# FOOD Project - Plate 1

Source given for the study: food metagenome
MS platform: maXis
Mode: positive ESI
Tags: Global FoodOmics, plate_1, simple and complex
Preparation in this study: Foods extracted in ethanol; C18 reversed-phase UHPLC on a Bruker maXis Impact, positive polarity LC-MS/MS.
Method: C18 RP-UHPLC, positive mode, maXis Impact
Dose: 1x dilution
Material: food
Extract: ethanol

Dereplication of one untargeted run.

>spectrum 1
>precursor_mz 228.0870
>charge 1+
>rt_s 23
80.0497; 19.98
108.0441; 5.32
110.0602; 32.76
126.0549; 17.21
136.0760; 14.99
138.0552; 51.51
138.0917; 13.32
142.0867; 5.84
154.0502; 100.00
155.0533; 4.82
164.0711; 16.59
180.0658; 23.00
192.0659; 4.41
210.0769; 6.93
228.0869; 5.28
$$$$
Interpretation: Composition C10H14NO5+; not identified further. (p = 0.99).
Peak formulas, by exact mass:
  228.0869 precursor
  210.0769 C10H12NO4+ (loss of H2O)
  192.0659 C10H10NO3+ (loss of 2 H2O)
  180.0658 C9H10NO3+ (loss of CH4O2)
  164.0711 C9H10NO2+ (loss of CH2O2 + H2O)
  154.0502 C7H8NO3+ (loss of C3H6O2)
  142.0867 C7H12NO2+ (loss of C3H2O3)
  138.0917 C8H12NO+ (loss of C2H2O4)
  138.0552 C7H8NO2+ (loss of C3H6O3)
  136.0760 C8H10NO+ (loss of C2H4O4)
  126.0549 C6H8NO2+
  110.0602 C6H8NO+
  108.0441 C6H6NO+
  80.0497 C5H6N+

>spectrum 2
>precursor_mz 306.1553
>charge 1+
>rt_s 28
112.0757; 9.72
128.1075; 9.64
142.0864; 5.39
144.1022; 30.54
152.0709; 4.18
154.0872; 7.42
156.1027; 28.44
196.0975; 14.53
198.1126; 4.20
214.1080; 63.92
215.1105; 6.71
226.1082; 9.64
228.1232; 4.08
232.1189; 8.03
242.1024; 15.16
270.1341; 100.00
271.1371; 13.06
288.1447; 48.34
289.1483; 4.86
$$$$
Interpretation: Likely formula C13H23NO7 ([M+H]+, ion C13H24NO7+). (p = 0.97).
Possible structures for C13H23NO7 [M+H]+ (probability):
  CCOC(=O)C1CCCN1CC(=O)C(O)C(O)C(O)CO (in silico) (15%)
  CCOC(=O)C1CCCN1CC1(O)OC(CO)C(O)C1O (in silico) (3%)
  CCOC(=O)C1CCCN1CC1(O)OCC(O)C(O)C1O (in silico) (3%)
  not listed (79%)
Peak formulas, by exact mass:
  288.1447 C13H22NO6+ (loss of H2O)
  270.1341 C13H20NO5+ (loss of 2 H2O)
  242.1024 C11H16NO5+ (loss of C2H8O2)
  232.1189 C10H18NO5+ (loss of C3H6O2)
  228.1232 C11H18NO4+ (loss of C2H6O3)
  226.1082 C11H16NO4+ (loss of C2H8O3)
  214.1080 C10H16NO4+ (loss of C3H8O3)
  198.1126 C10H16NO3+
  196.0975 C10H14NO3+
  156.1027 C8H14NO2+
  154.0872 C8H12NO2+
  152.0709 C8H10NO2+
  144.1022 C7H14NO2+
  142.0864 C7H12NO2+
  128.1075 C7H14NO+
  112.0757 C6H10NO+

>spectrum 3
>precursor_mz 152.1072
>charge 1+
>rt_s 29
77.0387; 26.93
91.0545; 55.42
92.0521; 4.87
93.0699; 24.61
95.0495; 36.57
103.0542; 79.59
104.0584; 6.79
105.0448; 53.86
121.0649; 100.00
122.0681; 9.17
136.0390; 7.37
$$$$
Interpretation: Putatively N-Methyltyramine (C9H13NO, [M+H]+): c1(O)ccc(CCNC)cc1.
Peak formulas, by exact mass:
  121.0649 C8H9O+ (loss of CH5N)
  103.0542 C8H7+ (loss of CH7NO)
  95.0495 C6H7O+ (*c1ccc(O)cc1)
  93.0699 C7H9+ (loss of C2H5NO)
  91.0545 C7H7+ benzyl/tropylium
  77.0387 C6H5+ phenyl

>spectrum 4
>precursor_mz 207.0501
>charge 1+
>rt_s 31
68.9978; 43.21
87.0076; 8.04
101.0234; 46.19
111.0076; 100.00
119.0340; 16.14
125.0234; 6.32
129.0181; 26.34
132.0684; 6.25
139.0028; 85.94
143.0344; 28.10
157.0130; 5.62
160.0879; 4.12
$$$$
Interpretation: Likely formula C7H10O7 ([M+H]+, ion C7H11O7+). (p = 1.00).
Possible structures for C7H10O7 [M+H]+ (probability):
  2-hydroxy-2-(2-methoxy-2-oxoethyl)butanedioic acid, COC(=O)CC(O)(CC(=O)O)C(=O)O (37%)
  3-Hydroxy-3-(methoxycarbonyl)pentanedioic acid, COC(=O)C(O)(CC(=O)O)CC(=O)O (6%)
  not listed (57%)
Peak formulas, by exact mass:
  157.0130 C6H5O5+ (loss of CH6O2)
  143.0344 C6H7O4+ (loss of CH2O2 + H2O)
  129.0181 C5H5O4+ (loss of C2H6O3)
  125.0234 C6H5O3+ (loss of CH6O4)
  119.0340 C4H7O4+ (loss of C3H4O3)
  111.0076 C5H3O3+ (loss of C2H8O4)
  101.0234 C4H5O3+
  87.0076 C3H3O3+
  68.9978 C3HO2+

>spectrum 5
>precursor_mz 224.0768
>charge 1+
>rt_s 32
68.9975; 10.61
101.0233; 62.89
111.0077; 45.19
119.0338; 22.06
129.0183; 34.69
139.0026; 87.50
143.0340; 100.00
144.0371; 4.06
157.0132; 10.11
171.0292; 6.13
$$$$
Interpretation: Likely formula C7H10O7 ([M+NH4]+, ion C7H14NO7+). (p = 1.00).
Possible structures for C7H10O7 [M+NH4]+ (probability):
  3-Hydroxy-3-(methoxycarbonyl)pentanedioic acid, COC(=O)C(O)(CC(=O)O)CC(=O)O (27%)
  2-hydroxy-2-(2-methoxy-2-oxoethyl)butanedioic acid, COC(=O)CC(O)(CC(=O)O)C(=O)O (7%)
  not listed (66%)
Peak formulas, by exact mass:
  171.0292 C7H7O5+ (loss of 2 H2O + NH3)
  157.0132 C6H5O5+ (loss of CH9NO2)
  143.0340 C6H7O4+ (loss of CH7NO3)
  129.0183 C5H5O4+ (loss of C2H9NO3)
  119.0338 C4H7O4+
  111.0077 C5H3O3+
  101.0233 C4H5O3+
  68.9975 C3HO2+

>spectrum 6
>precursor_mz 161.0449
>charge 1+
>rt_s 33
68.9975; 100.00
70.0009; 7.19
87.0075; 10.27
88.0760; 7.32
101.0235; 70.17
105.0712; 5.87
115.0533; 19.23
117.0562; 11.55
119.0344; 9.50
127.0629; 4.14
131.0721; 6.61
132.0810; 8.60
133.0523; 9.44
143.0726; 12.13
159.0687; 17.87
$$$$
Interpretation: Likely formula C6H8O5 ([M+H]+, ion C6H9O5+). (p = 0.96).
Possible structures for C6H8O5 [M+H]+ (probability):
  Dimethyl 2-oxosuccinate, COC(=O)CC(=O)C(=O)OC (17%)
  5-methoxy-3,5-dioxopentanoic acid, COC(=O)CC(=O)CC(=O)O (5%)
  3-O-acetyl 1-O-methyl propanedioate, COC(=O)CC(=O)OC(C)=O (4%)
  not listed (74%)
Peak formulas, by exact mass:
  119.0344 C4H7O4+ (loss of C2H2O)
  117.0562 C5H9O3+ (loss of CO2)
  101.0235 C4H5O3+ (loss of C2H4O2)
  87.0075 C3H3O3+ (loss of C3H6O2)
  68.9975 C3HO2+ (loss of C3H8O3)

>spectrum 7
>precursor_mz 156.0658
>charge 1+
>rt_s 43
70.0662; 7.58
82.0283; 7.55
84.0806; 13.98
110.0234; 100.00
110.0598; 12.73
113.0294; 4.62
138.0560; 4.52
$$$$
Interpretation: Likely formula C7H9NO3 ([M+H]+, ion C7H10NO3+). (p = 0.95).
Peak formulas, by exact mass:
  138.0560 C7H8NO2+ (loss of H2O)
  110.0598 C6H8NO+ (loss of CH2O2)
  110.0234 C5H4NO2+ (loss of C2H6O)
  84.0806 C5H10N+ (loss of C2O3)
  82.0283 C4H4NO+ (loss of C3H6O2)
  70.0662 C4H8N+ (loss of C3H2O3)

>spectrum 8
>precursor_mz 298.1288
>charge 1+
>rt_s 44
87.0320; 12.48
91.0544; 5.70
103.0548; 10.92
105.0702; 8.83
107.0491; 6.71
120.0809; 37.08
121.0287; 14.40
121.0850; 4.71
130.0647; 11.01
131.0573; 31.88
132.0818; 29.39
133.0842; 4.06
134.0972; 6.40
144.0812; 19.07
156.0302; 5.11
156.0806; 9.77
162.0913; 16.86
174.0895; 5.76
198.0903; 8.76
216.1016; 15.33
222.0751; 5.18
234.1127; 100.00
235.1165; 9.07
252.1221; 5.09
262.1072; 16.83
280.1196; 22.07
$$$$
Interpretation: Likely formula C14H19NO6 ([M+H]+, ion C14H20NO6+). (p = 0.98).
Possible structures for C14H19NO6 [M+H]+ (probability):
  O=C(O)C(Cc1ccccc1)NCC1(O)OCC(O)C1O (28%)
  O=CC(NC(Cc1ccccc1)C(=O)O)C(O)C(O)CO (in silico) (5%)
  O=C(O)C(Cc1ccccc1)N=CC(O)C(O)C(O)CO (in silico) (3%)
  not listed (64%)
Peak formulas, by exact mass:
  280.1196 C14H18NO5+ (loss of H2O)
  262.1072 C14H16NO4+ (loss of 2 H2O)
  234.1127 C13H16NO3+ (loss of CH2O2 + H2O)
  216.1016 C13H14NO2+ (loss of CH6O4)
  162.0913 C10H12NO+
  156.0806 C11H10N+
  156.0302 C6H6NO4+
  144.0812 C10H10N+
  134.0972 C9H12N+
  132.0818 C9H10N+
  130.0647 C9H8N+
  121.0287 C7H5O2+
  120.0809 C8H10N+
  107.0491 C7H7O+
  105.0702 C8H9+
  103.0548 C8H7+
  91.0544 C7H7+

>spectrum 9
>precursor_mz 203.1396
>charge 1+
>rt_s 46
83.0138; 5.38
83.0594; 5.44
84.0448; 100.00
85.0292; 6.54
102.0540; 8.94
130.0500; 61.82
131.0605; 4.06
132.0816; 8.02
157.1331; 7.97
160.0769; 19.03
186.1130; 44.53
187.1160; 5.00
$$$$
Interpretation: Likely formula C9H18N2O3 ([M+H]+, ion C9H19N2O3+). Class: Carboxylic acids and derivatives. (p = 0.95).
Peak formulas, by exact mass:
  186.1130 C9H16NO3+ (loss of NH3)
  157.1331 C8H17N2O+ (loss of CH2O2)
  132.0816 C9H10N+ (loss of H9NO3)
  130.0500 C5H8NO3+ (loss of C4H11N)
  85.0292 C4H5O2+
  84.0448 C4H6NO+
  83.0138 C4H3O2+

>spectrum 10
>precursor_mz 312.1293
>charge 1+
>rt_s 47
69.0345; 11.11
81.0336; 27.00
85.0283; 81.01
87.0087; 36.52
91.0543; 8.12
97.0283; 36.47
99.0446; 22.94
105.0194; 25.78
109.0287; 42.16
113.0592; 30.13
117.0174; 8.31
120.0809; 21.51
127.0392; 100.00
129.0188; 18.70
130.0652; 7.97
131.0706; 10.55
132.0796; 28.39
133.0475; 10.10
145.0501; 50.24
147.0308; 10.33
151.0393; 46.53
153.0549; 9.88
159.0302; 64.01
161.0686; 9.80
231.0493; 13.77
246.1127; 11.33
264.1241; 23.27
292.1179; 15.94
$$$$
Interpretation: Composition C11H22NO9+; not identified further. (p = 0.99).
Peak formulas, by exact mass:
  231.0493 C9H11O7+ (loss of C2H11NO2)
  159.0302 C6H7O5+
  153.0549 C8H9O3+
  151.0393 C8H7O3+
  145.0501 C6H9O4+
  131.0706 C6H11O3+
  129.0188 C5H5O4+
  127.0392 C6H7O3+
  113.0592 C6H9O2+
  109.0287 C6H5O2+
  105.0194 C3H5O4+
  99.0446 C5H7O2+
  97.0283 C5H5O2+
  91.0543 C7H7+
  87.0087 C3H3O3+
  85.0283 C4H5O2+
  81.0336 C5H5O+
  69.0345 C4H5O+

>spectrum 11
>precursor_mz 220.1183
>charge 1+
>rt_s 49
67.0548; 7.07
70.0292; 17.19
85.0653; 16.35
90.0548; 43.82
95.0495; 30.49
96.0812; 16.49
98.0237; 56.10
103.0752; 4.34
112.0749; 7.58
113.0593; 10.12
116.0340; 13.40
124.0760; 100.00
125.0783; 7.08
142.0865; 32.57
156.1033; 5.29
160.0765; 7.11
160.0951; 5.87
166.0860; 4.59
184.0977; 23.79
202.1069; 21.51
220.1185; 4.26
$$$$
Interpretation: Level 3: C9H17NO5 | [M+H]+ | pantothenic acid or isomer | CC(C)(CO)C(O)C(=O)NCCC(=O)O.
Peak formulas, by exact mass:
  220.1185 precursor
  202.1069 C9H16NO4+ (loss of H2O)
  184.0977 C9H14NO3+ (loss of 2 H2O)
  156.1033 C8H14NO2+ (loss of CH2O2 + H2O)
  142.0865 C7H12NO2+ (loss of C2H6O3)
  124.0760 C7H10NO+ (loss of C2H8O4)
  116.0340 C4H6NO3+
  113.0593 C6H9O2+
  103.0752 C5H11O2+
  98.0237 C4H4NO2+
  96.0812 C6H10N+
  95.0495 C6H7O+
  90.0548 C3H8NO2+
  85.0653 C5H9O+
  70.0292 C3H4NO+
  67.0548 C5H7+

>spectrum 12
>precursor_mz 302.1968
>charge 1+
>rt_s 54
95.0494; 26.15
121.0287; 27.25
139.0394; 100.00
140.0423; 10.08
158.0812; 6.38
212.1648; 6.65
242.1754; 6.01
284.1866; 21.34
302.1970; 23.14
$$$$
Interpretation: Composition C15H28NO5+; not identified further. (p = 0.97).
Peak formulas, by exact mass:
  302.1970 precursor
  284.1866 C15H26NO4+ (loss of H2O)
  242.1754 C13H24NO3+ (loss of C2H4O2)
  212.1648 C12H22NO2+ (loss of C3H6O3)
  158.0812 C7H12NO3+
  139.0394 C7H7O3+
  121.0287 C7H5O2+
  95.0494 C6H7O+
